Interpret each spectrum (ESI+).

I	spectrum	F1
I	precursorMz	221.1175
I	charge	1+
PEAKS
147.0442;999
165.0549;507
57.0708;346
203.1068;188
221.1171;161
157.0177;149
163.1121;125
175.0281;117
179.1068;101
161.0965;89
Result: Likely formula C13H16O3 ([M+H]+, ion C13H17O3+). RT 5.9 min.
Fragment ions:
221.1171 = precursor
203.1068 = C13H15O2+ (H2O lost)
179.1068 = C11H15O2+ (C2H2O lost)
165.0549 = C9H9O3+ (C4H8 lost)
163.1121 = C11H15O+ (C2H2O2 lost)
161.0965 = C11H13O+ (C2H4O2 lost)
147.0442 = C9H7O2+ (C4H10O lost)
57.0708 = C4H9+

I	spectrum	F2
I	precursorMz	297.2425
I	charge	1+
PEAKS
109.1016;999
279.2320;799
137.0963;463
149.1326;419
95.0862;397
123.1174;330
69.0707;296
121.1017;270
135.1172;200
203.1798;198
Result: Composition C18H33O3+; not identified further. RT 6.1 min.
Fragment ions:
279.2320 = C18H31O2+ (H2O lost)
203.1798 = C15H23+ (C3H10O3 lost)
149.1326 = C11H17+
137.0963 = C9H13O+
135.1172 = C10H15+
123.1174 = C9H15+
121.1017 = C9H13+
109.1016 = C8H13+
95.0862 = C7H11+
69.0707 = C5H9+

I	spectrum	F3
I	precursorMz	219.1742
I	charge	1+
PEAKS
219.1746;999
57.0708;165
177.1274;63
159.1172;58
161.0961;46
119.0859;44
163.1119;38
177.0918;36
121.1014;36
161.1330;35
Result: Composition C15H23O+; not identified further. RT 6.5 min.
Fragment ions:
219.1746 = precursor
177.1274 = C12H17O+ (C3H6 lost)
163.1119 = C11H15O+ (C4H8 lost)
161.1330 = C12H17+ (C3H6O lost)
161.0961 = C11H13O+ (C4H10 lost)
159.1172 = C12H15+ (C3H8O lost)
121.1014 = C9H13+ (C6H10O lost)
119.0859 = C9H11+
57.0708 = C4H9+

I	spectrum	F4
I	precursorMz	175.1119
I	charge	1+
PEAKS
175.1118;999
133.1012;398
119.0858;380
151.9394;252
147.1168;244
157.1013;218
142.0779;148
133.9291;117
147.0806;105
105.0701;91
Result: Composition C12H15O+; not identified further. RT 7.4 min.
Fragment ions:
175.1118 = precursor
157.1013 = C12H13+ (H2O lost)
147.1168 = C11H15+ (CO lost)
147.0806 = C10H11O+ (C2H4 lost)
142.0779 = C11H10+•
133.1012 = C10H13+ (C2H2O lost)
119.0858 = C9H11+ (C3H4O lost)
105.0701 = C8H9+ (C4H6O lost)

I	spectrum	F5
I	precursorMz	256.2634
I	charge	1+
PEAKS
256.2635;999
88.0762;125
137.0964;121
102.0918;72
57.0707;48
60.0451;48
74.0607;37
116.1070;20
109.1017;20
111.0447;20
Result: Likely formula C16H33NO ([M+H]+, ion C16H34NO+). Likely class: Fatty Acyls. RT 7.5 min.
Chance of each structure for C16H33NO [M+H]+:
Palmitamide, CCCCCCCCCCCCCCCC(N)=O: 0.48
N-tetradecylacetamide, CCCCCCCCCCCCCCNC(C)=O: 0.07
other: 0.45
Fragment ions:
256.2635 = precursor
116.1070 = C6H14NO+
109.1017 = C8H13+
102.0918 = C5H12NO+
88.0762 = C4H10NO+
74.0607 = C3H8NO+
60.0451 = C2H6NO+
57.0707 = C4H9+

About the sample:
Mass spectrometer: Q Exactive
Preparation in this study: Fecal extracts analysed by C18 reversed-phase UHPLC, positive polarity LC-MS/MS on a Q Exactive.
Run type: standard
Material: standard mix
Method: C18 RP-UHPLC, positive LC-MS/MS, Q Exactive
Title: SEED - Hyperbaric Follow-Up Nov 2020
